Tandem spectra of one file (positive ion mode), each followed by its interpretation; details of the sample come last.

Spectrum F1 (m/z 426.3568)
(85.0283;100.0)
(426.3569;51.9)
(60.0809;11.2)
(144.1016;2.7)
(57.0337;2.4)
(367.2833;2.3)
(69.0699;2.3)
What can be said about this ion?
The ion is C25H48NO4+. Likely class: Fatty Acyls. RT 176 s.
Peaks:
  m/z 60.0809 C3H10N+
  m/z 85.0283 C4H5O2+
  m/z 426.3569 C25H48NO4+ precursor

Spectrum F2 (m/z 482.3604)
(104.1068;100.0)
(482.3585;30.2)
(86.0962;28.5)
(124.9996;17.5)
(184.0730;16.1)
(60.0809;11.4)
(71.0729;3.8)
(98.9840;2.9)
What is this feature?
LPC O-16:0, C24H52NO6P, [M+H]+ (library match). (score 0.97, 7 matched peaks). RT 177 s.
Peaks:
  m/z 60.0809 C3H10N+
  m/z 86.0962 C5H12N+
  m/z 104.1068 C5H14NO+
  m/z 124.9996 C2H6O4P+
  m/z 184.0730 C5H15NO4P+
  m/z 482.3585 C24H53NO6P+ precursor

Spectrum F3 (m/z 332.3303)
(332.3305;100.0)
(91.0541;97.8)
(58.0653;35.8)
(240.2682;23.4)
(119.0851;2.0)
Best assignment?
The ion is C23H42N+. Likely class: Benzene and substituted derivatives. RT 178 s.
Peaks:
  m/z 58.0653 C3H8N+
  m/z 91.0541 C7H7+
  m/z 240.2682 C16H34N+ (loss of C7H8)
  m/z 332.3305 C23H42N+ precursor

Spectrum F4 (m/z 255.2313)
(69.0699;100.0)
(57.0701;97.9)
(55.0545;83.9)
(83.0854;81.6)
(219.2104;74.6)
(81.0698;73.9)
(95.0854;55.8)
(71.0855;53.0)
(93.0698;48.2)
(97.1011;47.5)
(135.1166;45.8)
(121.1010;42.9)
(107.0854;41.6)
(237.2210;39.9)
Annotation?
The ion is C16H31O2+. Likely class: Fatty Acyls. RT 177 s.
Peaks:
  m/z 55.0545 C4H7+
  m/z 57.0701 C4H9+
  m/z 69.0699 C5H9+
  m/z 71.0855 C5H11+
  m/z 81.0698 C6H9+
  m/z 83.0854 C6H11+
  m/z 93.0698 C7H9+
  m/z 95.0854 C7H11+
  m/z 97.1011 C7H13+
  m/z 107.0854 C8H11+
  m/z 121.1010 C9H13+
  m/z 135.1166 C10H15+
  m/z 219.2104 C16H27+ (loss of 2 H2O)
  m/z 237.2210 C16H29O+ (loss of H2O)

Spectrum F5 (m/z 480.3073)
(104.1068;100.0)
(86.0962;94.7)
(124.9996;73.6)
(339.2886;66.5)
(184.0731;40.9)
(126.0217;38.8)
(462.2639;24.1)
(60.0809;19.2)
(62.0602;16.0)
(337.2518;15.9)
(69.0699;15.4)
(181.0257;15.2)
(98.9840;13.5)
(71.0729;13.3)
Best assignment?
The ion is C23H47NO7P+. Likely class: Glycerophospholipids. RT 176 s.
Peaks:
  m/z 60.0809 C3H10N+
  m/z 62.0602 C2H8NO+
  m/z 69.0699 C5H9+
  m/z 86.0962 C5H12N+
  m/z 98.9840 H4O4P+
  m/z 104.1068 C5H14NO+
  m/z 124.9996 C2H6O4P+
  m/z 181.0257 C5H10O5P+
  m/z 184.0731 C5H15NO4P+
  m/z 339.2886 C21H39O3+

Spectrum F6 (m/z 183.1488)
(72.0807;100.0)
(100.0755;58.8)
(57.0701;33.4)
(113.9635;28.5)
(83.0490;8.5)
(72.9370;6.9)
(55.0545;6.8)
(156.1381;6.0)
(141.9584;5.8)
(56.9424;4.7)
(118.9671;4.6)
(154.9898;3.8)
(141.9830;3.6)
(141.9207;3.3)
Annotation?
The ion is C10H19N2O+. RT 195 s.
Peaks:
  m/z 55.0545 C4H7+
  m/z 57.0701 C4H9+
  m/z 72.0807 C4H10N+
  m/z 83.0490 C5H7O+
  m/z 100.0755 C5H10NO+ (loss of C5H9N)
  m/z 156.1381 C9H18NO+ (loss of HCN)

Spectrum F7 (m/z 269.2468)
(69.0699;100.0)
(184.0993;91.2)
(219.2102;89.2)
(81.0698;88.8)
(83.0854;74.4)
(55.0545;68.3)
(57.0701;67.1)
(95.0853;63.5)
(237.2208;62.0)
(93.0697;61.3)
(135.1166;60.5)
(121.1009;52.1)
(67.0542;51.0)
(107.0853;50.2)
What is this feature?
The ion is C17H33O2+. Likely class: Fatty Acyls. RT 190 s.
Peaks:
  m/z 55.0545 C4H7+
  m/z 57.0701 C4H9+
  m/z 67.0542 C5H7+
  m/z 69.0699 C5H9+
  m/z 81.0698 C6H9+
  m/z 83.0854 C6H11+
  m/z 93.0697 C7H9+
  m/z 95.0853 C7H11+
  m/z 107.0853 C8H11+
  m/z 121.1009 C9H13+
  m/z 135.1166 C10H15+
  m/z 219.2102 C16H27+ (loss of CH6O2)
  m/z 237.2208 C16H29O+ (loss of CH4O)
Chance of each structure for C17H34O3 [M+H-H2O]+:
  0.07 methyl 7-hydroxyhexadecanoate, CCCCCCCCCC(O)CCCCCC(=O)OC
  0.07 methyl 10-hydroxyhexadecanoate, CCCCCCC(O)CCCCCCCCC(=O)OC
  0.06 methyl 8-hydroxyhexadecanoate, CCCCCCCCC(O)CCCCCCC(=O)OC
  0.05 methyl 6-hydroxyhexadecanoate, CCCCCCCCCCC(O)CCCCC(=O)OC
  0.03 methyl 9-hydroxyhexadecanoate, CCCCCCCC(O)CCCCCCCC(=O)OC
  0.72 other

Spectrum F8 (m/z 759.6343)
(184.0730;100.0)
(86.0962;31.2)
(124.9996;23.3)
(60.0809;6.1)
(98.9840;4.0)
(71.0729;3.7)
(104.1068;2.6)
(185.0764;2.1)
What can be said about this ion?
Fragments are those of a sphingomyelin. Mass fits SM 38:1;O2, C43H87N2O6P, as [M+H]+. RT 183 s.
Peaks:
  m/z 60.0809 C3H10N+
  m/z 86.0962 C5H12N+
  m/z 124.9996 C2H6O4P+
  m/z 184.0730 C5H15NO4P+

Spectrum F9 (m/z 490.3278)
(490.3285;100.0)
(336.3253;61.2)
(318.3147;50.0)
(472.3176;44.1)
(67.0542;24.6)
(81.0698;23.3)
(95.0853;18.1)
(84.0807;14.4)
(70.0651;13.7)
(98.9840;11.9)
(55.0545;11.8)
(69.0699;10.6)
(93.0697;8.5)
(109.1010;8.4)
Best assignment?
Ion C25H49NO6P+, likely [M+H]+ of C25H48NO6P; structure open. RT 181 s.
Peaks:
  m/z 55.0545 C4H7+
  m/z 67.0542 C5H7+
  m/z 69.0699 C5H9+
  m/z 70.0651 C4H8N+
  m/z 81.0698 C6H9+
  m/z 84.0807 C5H10N+
  m/z 93.0697 C7H9+
  m/z 95.0853 C7H11+
  m/z 98.9840 H4O4P+
  m/z 109.1010 C8H13+
  m/z 318.3147 C22H40N+
  m/z 336.3253 C22H42NO+
  m/z 472.3176 C25H47NO5P+ (loss of H2O)
  m/z 490.3285 C25H49NO6P+ precursor
Chance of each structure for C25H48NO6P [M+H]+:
  0.06 CCCCCC=CCC=CCC=CCCCCCCCNCCOP(=O)(O)OCC(O)CO (in silico)
  0.94 other

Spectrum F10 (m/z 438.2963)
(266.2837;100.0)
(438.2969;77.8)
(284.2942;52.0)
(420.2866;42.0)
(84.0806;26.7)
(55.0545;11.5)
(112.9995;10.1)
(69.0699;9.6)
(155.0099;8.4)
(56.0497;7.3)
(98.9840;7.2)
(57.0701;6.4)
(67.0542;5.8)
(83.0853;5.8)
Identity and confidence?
Tentative: LPE O-16:1 (C21H44NO6P, [M+H]+). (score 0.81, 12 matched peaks). RT 197 s.
Peaks:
  m/z 83.0853 C6H11+
  m/z 84.0806 C5H10N+
  m/z 98.9840 H4O4P+
  m/z 155.0099 C3H8O5P+
  m/z 266.2837 C18H36N+
  m/z 284.2942 C18H38NO+
  m/z 420.2866 C21H43NO5P+ (loss of H2O)
  m/z 438.2969 C21H45NO6P+ precursor

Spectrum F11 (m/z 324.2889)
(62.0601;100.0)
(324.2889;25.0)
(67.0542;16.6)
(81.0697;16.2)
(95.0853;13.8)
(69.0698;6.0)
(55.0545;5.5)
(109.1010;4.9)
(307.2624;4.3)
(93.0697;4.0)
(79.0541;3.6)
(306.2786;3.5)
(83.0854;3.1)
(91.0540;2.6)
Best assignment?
[M+H]+ of NAE 18:2, C20H37NO2. RT 184 s.
Peaks:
  m/z 55.0545 C4H7+
  m/z 62.0601 C2H8NO+
  m/z 67.0542 C5H7+
  m/z 69.0698 C5H9+
  m/z 81.0697 C6H9+
  m/z 95.0853 C7H11+
  m/z 109.1010 C8H13+
  m/z 307.2624 C20H35O2+ (loss of NH3)
  m/z 324.2889 C20H38NO2+ precursor

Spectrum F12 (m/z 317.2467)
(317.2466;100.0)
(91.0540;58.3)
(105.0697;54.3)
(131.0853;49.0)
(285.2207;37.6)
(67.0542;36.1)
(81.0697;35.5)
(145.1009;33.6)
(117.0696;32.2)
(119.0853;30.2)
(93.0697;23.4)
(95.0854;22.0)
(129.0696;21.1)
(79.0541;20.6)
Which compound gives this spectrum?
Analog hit: FA 20:4;O | [M+H-H2O]+ | delta +14.0157 | +CH2. That gives C21H33O2+. Suggests one more CH2 (methylated form or homolog). RT 189 s.
Peaks:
  m/z 67.0542 C5H7+
  m/z 79.0541 C6H7+
  m/z 81.0697 C6H9+
  m/z 91.0540 C7H7+
  m/z 93.0697 C7H9+
  m/z 95.0854 C7H11+
  m/z 105.0697 C8H9+
  m/z 117.0696 C9H9+
  m/z 119.0853 C9H11+
  m/z 129.0696 C10H9+
  m/z 131.0853 C10H11+
  m/z 145.1009 C11H13+
  m/z 285.2207 C20H29O+ (loss of CH4O)
  m/z 317.2466 C21H33O2+ precursor

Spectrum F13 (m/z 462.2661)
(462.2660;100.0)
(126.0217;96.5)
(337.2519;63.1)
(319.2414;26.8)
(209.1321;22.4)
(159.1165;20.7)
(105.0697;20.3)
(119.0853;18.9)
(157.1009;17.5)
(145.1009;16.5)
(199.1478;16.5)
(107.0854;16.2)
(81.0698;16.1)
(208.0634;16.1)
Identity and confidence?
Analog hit: Taurocholic acid | CC(CCC(=O)NCCS(=O)(=O)O)C1CCC2C3C(O)CC4CC(O)CCC4(C)C3CC(O)C12C | [M+H-2H2O]+ | delta -18.0106 | -H2O. That gives C26H40NO4S+. RT 192 s.
Peaks:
  m/z 81.0698 C6H9+
  m/z 105.0697 C8H9+
  m/z 107.0854 C8H11+
  m/z 119.0853 C9H11+
  m/z 126.0217 C2H8NO3S+
  m/z 145.1009 C11H13+
  m/z 157.1009 C12H13+
  m/z 159.1165 C12H15+
  m/z 199.1478 C15H19+
  m/z 208.0634 C7H14NO4S+
  m/z 209.1321 C16H17+
  m/z 319.2414 C24H31+
  m/z 337.2519 C24H33O+
  m/z 462.2660 C26H40NO4S+ precursor

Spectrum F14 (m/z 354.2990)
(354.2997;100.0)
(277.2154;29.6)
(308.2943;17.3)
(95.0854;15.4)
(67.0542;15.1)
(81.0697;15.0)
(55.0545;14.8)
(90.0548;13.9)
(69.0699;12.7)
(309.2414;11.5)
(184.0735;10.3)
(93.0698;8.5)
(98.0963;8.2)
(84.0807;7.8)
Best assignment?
Formula C21H39NO3 ([M+H]+), rings plus double bonds: 3. No structure assigned. RT 192 s.
Peaks:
  m/z 55.0545 C4H7+
  m/z 67.0542 C5H7+
  m/z 69.0699 C5H9+
  m/z 81.0697 C6H9+
  m/z 84.0807 C5H10N+
  m/z 90.0548 C3H8NO2+
  m/z 93.0698 C7H9+
  m/z 95.0854 C7H11+
  m/z 98.0963 C6H12N+
  m/z 277.2154 C18H29O2+ (loss of C3H11NO)
  m/z 308.2943 C20H38NO+ (loss of CH2O2)
  m/z 309.2414 C19H33O3+ (loss of C2H7N)
  m/z 354.2997 C21H40NO3+ precursor

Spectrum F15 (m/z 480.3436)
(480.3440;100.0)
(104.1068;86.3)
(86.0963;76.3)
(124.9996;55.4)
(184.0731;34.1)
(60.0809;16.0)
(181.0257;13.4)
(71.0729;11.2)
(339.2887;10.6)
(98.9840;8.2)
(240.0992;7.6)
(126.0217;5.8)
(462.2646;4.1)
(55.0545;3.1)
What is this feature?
The ion is C24H51NO6P+. Likely class: Glycerophospholipids. RT 177 s.
Peaks:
  m/z 60.0809 C3H10N+
  m/z 86.0963 C5H12N+
  m/z 98.9840 H4O4P+
  m/z 104.1068 C5H14NO+
  m/z 124.9996 C2H6O4P+
  m/z 181.0257 C5H10O5P+
  m/z 184.0731 C5H15NO4P+
  m/z 240.0992 C8H19NO5P+
  m/z 339.2887 C21H39O3+
  m/z 480.3440 C24H51NO6P+ precursor

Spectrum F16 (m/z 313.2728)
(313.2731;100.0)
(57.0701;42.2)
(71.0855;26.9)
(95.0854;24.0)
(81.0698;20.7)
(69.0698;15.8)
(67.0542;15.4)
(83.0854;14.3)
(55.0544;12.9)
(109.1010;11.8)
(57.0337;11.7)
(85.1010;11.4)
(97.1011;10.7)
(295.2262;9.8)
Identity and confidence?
The ion is C19H37O3+. Likely class: Glycerolipids. RT 191 s.
Peaks:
  m/z 55.0544 C4H7+
  m/z 57.0337 C3H5O+
  m/z 57.0701 C4H9+
  m/z 67.0542 C5H7+
  m/z 69.0698 C5H9+
  m/z 71.0855 C5H11+
  m/z 81.0698 C6H9+
  m/z 83.0854 C6H11+
  m/z 85.1010 C6H13+
  m/z 95.0854 C7H11+
  m/z 97.1011 C7H13+
  m/z 109.1010 C8H13+
  m/z 313.2731 C19H37O3+ precursor

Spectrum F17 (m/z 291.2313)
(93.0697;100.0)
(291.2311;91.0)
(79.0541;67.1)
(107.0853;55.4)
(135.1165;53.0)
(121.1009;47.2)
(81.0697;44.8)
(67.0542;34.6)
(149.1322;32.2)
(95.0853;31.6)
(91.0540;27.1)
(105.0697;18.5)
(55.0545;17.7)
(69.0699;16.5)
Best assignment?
The ion is C19H31O2+. Likely class: Fatty Acyls. RT 184 s.
Peaks:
  m/z 55.0545 C4H7+
  m/z 67.0542 C5H7+
  m/z 69.0699 C5H9+
  m/z 79.0541 C6H7+
  m/z 81.0697 C6H9+
  m/z 91.0540 C7H7+
  m/z 93.0697 C7H9+
  m/z 95.0853 C7H11+
  m/z 105.0697 C8H9+
  m/z 107.0853 C8H11+
  m/z 121.1009 C9H13+
  m/z 135.1165 C10H15+
  m/z 149.1322 C11H17+
  m/z 291.2311 C19H31O2+ precursor

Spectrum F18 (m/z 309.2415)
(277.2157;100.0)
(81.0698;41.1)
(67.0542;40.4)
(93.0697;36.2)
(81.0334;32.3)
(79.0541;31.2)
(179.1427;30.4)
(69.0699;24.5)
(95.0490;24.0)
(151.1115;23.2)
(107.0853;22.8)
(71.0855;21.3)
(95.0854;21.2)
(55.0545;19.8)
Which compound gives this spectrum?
The ion is C19H33O3+. Likely class: Fatty Acyls. RT 190 s.
Peaks:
  m/z 55.0545 C4H7+
  m/z 67.0542 C5H7+
  m/z 69.0699 C5H9+
  m/z 71.0855 C5H11+
  m/z 79.0541 C6H7+
  m/z 81.0334 C5H5O+
  m/z 81.0698 C6H9+
  m/z 93.0697 C7H9+
  m/z 95.0490 C6H7O+
  m/z 95.0854 C7H11+
  m/z 107.0853 C8H11+
  m/z 151.1115 C10H15O+
  m/z 179.1427 C12H19O+
  m/z 277.2157 C18H29O2+ (loss of CH4O)

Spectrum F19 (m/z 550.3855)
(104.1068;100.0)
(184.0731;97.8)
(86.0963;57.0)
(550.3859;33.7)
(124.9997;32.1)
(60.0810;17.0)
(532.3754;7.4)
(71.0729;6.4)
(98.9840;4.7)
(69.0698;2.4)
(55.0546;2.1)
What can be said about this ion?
[M+H]+ of LPC 20:1, C28H56NO7P (rule-based lipid annotation). The chain is known only by its carbons and double bonds. RT 185 s.
Peaks:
  m/z 60.0810 C3H10N+
  m/z 86.0963 C5H12N+
  m/z 98.9840 H4O4P+
  m/z 104.1068 C5H14NO+
  m/z 124.9997 C2H6O4P+
  m/z 184.0731 C5H15NO4P+
  m/z 532.3754 C28H55NO6P+ (loss of H2O)
  m/z 550.3859 C28H57NO7P+ precursor

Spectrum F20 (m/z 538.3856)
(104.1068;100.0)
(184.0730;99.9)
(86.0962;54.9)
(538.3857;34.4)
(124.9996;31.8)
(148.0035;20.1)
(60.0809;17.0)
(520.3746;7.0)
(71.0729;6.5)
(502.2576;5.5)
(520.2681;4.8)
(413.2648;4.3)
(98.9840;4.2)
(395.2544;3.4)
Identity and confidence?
[M+H]+ of LPC 19:0, C27H56NO7P (rule-based lipid annotation). Branching and the place of the chain on the backbone are not determined. RT 187 s.
Peaks:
  m/z 60.0809 C3H10N+
  m/z 86.0962 C5H12N+
  m/z 98.9840 H4O4P+
  m/z 104.1068 C5H14NO+
  m/z 124.9996 C2H6O4P+
  m/z 184.0730 C5H15NO4P+
  m/z 413.2648 C19H42O7P+
  m/z 520.3746 C27H55NO6P+ (loss of H2O)
  m/z 538.3857 C27H57NO7P+ precursor

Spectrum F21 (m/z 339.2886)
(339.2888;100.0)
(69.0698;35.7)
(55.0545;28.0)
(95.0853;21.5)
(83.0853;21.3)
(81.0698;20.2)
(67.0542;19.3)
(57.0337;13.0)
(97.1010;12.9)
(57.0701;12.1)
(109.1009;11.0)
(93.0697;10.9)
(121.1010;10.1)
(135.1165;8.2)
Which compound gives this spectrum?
Precursor ion composition C21H39O3+; no structure assigned. RT 194 s.
Peaks:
  m/z 55.0545 C4H7+
  m/z 57.0337 C3H5O+
  m/z 57.0701 C4H9+
  m/z 67.0542 C5H7+
  m/z 69.0698 C5H9+
  m/z 81.0698 C6H9+
  m/z 83.0853 C6H11+
  m/z 93.0697 C7H9+
  m/z 95.0853 C7H11+
  m/z 97.1010 C7H13+
  m/z 109.1009 C8H13+
  m/z 121.1010 C9H13+
  m/z 135.1165 C10H15+
  m/z 339.2888 C21H39O3+ precursor

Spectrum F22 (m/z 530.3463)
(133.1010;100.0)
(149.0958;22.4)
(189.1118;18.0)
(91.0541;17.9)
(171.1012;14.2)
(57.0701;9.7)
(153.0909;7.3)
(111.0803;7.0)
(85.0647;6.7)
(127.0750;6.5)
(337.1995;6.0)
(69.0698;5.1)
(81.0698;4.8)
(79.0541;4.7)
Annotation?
The ion is C31H48NO6+. Likely class: Benzene and substituted derivatives. RT 191 s.
Peaks:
  m/z 57.0701 C4H9+
  m/z 69.0698 C5H9+
  m/z 79.0541 C6H7+
  m/z 81.0698 C6H9+
  m/z 85.0647 C5H9O+
  m/z 91.0541 C7H7+
  m/z 111.0803 C7H11O+
  m/z 127.0750 C7H11O2+
  m/z 133.1010 C10H13+
  m/z 149.0958 C10H13O+
  m/z 153.0909 C9H13O2+
  m/z 171.1012 C9H15O3+
  m/z 189.1118 C9H17O4+
  m/z 337.1995 C19H29O5+

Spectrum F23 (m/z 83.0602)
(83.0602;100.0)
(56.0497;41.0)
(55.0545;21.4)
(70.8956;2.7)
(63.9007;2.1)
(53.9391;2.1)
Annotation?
Ion C4H7N2+, likely [M+H]+ of C4H6N2; structure open. RT 189 s.
Peaks:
  m/z 56.0497 C3H6N+ (loss of HCN)
  m/z 83.0602 C4H7N2+ precursor
Chance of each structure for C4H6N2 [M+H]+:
  0.31 Fomepizole, Cc1cn[nH]c1
  0.07 4-methylimidazole, Cc1cnc[nH]1
  0.06 1-Methylimidazole, Cn1ccnc1
  0.56 other

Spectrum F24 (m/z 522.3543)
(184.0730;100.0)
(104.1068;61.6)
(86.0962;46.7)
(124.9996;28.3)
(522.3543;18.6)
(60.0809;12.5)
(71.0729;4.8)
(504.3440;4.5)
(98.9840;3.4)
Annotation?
Fragments are those of a lysophosphatidylcholine. Mass fits LPC 18:1, C26H52NO7P, as [M+H]+. RT 177 s.
Peaks:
  m/z 60.0809 C3H10N+
  m/z 86.0962 C5H12N+
  m/z 104.1068 C5H14NO+
  m/z 124.9996 C2H6O4P+
  m/z 184.0730 C5H15NO4P+
  m/z 504.3440 C26H51NO6P+ (loss of H2O)
  m/z 522.3543 C26H53NO7P+ precursor

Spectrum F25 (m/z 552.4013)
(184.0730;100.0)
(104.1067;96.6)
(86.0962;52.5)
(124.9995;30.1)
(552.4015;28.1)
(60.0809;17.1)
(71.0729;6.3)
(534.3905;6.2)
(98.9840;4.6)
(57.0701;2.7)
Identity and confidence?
Lipid: LPC 20:0 (C28H58NO7P, [M+H]+). RT 189 s.
Peaks:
  m/z 60.0809 C3H10N+
  m/z 86.0962 C5H12N+
  m/z 98.9840 H4O4P+
  m/z 104.1067 C5H14NO+
  m/z 124.9995 C2H6O4P+
  m/z 184.0730 C5H15NO4P+
  m/z 534.3905 C28H57NO6P+ (loss of H2O)
  m/z 552.4015 C28H59NO7P+ precursor

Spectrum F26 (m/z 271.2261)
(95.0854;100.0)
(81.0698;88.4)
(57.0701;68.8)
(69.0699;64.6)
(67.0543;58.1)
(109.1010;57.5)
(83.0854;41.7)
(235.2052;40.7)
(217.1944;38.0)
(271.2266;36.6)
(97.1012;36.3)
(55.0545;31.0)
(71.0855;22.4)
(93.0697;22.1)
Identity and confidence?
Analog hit: FA 18:2;O | [M+H]+ | delta -26.0157 | -C2H2. So [M+H]+ of C16H30O3. Likely change: C2H2 fewer. The link is tentative. RT 181 s.
Peaks:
  m/z 55.0545 C4H7+
  m/z 57.0701 C4H9+
  m/z 67.0543 C5H7+
  m/z 69.0699 C5H9+
  m/z 71.0855 C5H11+
  m/z 81.0698 C6H9+
  m/z 83.0854 C6H11+
  m/z 93.0697 C7H9+
  m/z 95.0854 C7H11+
  m/z 97.1012 C7H13+
  m/z 109.1010 C8H13+
  m/z 217.1944 C16H25+ (loss of 3 H2O)
  m/z 235.2052 C16H27O+ (loss of 2 H2O)
  m/z 271.2266 C16H31O3+ precursor

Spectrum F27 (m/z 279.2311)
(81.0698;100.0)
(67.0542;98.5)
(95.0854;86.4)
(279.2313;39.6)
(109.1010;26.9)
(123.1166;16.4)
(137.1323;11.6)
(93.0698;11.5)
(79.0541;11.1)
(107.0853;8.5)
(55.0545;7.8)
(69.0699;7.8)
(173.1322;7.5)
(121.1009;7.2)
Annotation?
The ion is C18H31O2+. RT 180 s.
Peaks:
  m/z 55.0545 C4H7+
  m/z 67.0542 C5H7+
  m/z 69.0699 C5H9+
  m/z 79.0541 C6H7+
  m/z 81.0698 C6H9+
  m/z 93.0698 C7H9+
  m/z 95.0854 C7H11+
  m/z 107.0853 C8H11+
  m/z 109.1010 C8H13+
  m/z 121.1009 C9H13+
  m/z 123.1166 C9H15+
  m/z 137.1323 C10H17+
  m/z 279.2313 C18H31O2+ precursor

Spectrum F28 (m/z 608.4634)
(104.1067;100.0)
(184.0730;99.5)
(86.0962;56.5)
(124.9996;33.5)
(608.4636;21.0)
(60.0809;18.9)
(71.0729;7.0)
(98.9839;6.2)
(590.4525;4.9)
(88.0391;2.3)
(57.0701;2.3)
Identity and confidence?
lysophosphatidylcholine; LPC 24:0; C32H66NO7P; [M+H]+. RT 191 s.
Peaks:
  m/z 60.0809 C3H10N+
  m/z 86.0962 C5H12N+
  m/z 98.9839 H4O4P+
  m/z 104.1067 C5H14NO+
  m/z 124.9996 C2H6O4P+
  m/z 184.0730 C5H15NO4P+
  m/z 590.4525 C32H65NO6P+ (loss of H2O)
  m/z 608.4636 C32H67NO7P+ precursor

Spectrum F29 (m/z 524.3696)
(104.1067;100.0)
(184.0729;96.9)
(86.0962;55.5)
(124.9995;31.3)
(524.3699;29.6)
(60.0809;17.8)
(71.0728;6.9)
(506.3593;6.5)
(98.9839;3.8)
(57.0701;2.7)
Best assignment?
Level 3: LPC 18:0 | C26H54NO7P | [M+H]+. RT 181 s.
Peaks:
  m/z 60.0809 C3H10N+
  m/z 86.0962 C5H12N+
  m/z 104.1067 C5H14NO+
  m/z 124.9995 C2H6O4P+
  m/z 184.0729 C5H15NO4P+
  m/z 506.3593 C26H53NO6P+ (loss of H2O)
  m/z 524.3699 C26H55NO7P+ precursor

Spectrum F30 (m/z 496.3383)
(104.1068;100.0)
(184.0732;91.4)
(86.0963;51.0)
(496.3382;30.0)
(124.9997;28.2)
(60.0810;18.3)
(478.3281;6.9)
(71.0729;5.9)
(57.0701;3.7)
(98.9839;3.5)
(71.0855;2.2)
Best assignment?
lysophosphatidylcholine; LPC 16:0; C24H50NO7P; [M+H]+. RT 182 s.
Peaks:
  m/z 60.0810 C3H10N+
  m/z 86.0963 C5H12N+
  m/z 104.1068 C5H14NO+
  m/z 124.9997 C2H6O4P+
  m/z 184.0732 C5H15NO4P+
  m/z 478.3281 C24H49NO6P+ (loss of H2O)
  m/z 496.3382 C24H51NO7P+ precursor

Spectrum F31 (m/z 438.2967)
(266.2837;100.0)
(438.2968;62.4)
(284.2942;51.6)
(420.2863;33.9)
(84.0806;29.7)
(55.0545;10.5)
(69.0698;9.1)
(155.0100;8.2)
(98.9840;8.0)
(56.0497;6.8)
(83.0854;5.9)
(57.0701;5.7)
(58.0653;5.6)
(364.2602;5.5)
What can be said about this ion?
[M+H]+ of C21H44NO6P. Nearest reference: LPE O-16:1; the fit is partial. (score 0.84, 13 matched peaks). RT 176 s.
Peaks:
  m/z 83.0854 C6H11+
  m/z 84.0806 C5H10N+
  m/z 98.9840 H4O4P+
  m/z 155.0100 C3H8O5P+
  m/z 266.2837 C18H36N+
  m/z 284.2942 C18H38NO+
  m/z 364.2602 C18H39NO4P+ (loss of C3H6O2)
  m/z 420.2863 C21H43NO5P+ (loss of H2O)
  m/z 438.2968 C21H45NO6P+ precursor

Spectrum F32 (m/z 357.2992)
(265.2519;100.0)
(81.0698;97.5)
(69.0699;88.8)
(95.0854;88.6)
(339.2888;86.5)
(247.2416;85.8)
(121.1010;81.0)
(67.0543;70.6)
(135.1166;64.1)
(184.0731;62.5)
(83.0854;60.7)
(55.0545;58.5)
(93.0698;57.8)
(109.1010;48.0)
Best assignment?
Lipid MG 18:1 (C21H40O4, [M+H]+), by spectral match. Class: monoacylglycerol. RT 192 s.
Peaks:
  m/z 55.0545 C4H7+
  m/z 67.0543 C5H7+
  m/z 69.0699 C5H9+
  m/z 81.0698 C6H9+
  m/z 83.0854 C6H11+
  m/z 93.0698 C7H9+
  m/z 95.0854 C7H11+
  m/z 109.1010 C8H13+
  m/z 121.1010 C9H13+
  m/z 135.1166 C10H15+
  m/z 247.2416 C18H31+
  m/z 265.2519 C18H33O+ (loss of C3H8O3)
  m/z 339.2888 C21H39O3+ (loss of H2O)

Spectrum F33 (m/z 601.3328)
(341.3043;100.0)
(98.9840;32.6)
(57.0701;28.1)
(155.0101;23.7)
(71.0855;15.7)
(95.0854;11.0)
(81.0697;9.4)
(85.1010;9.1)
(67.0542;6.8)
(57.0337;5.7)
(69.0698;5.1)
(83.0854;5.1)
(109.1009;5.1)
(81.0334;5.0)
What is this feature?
[M+H]+ of LPI 18:0, C27H53O12P. RT 186 s.
Peaks:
  m/z 57.0337 C3H5O+
  m/z 57.0701 C4H9+
  m/z 67.0542 C5H7+
  m/z 69.0698 C5H9+
  m/z 71.0855 C5H11+
  m/z 81.0334 C5H5O+
  m/z 81.0697 C6H9+
  m/z 83.0854 C6H11+
  m/z 85.1010 C6H13+
  m/z 95.0854 C7H11+
  m/z 98.9840 H4O4P+
  m/z 109.1009 C8H13+
  m/z 155.0101 C3H8O5P+
  m/z 341.3043 C21H41O3+

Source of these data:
Organism or sample type: Mus musculus
MS platform: Q Exactive
Health: uninfected
Method: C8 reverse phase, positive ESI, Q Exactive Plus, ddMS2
Time: 12 days
Material: stomach tissue
Stomach position: right
Title: Mice GIMap Stomach Positive
Repository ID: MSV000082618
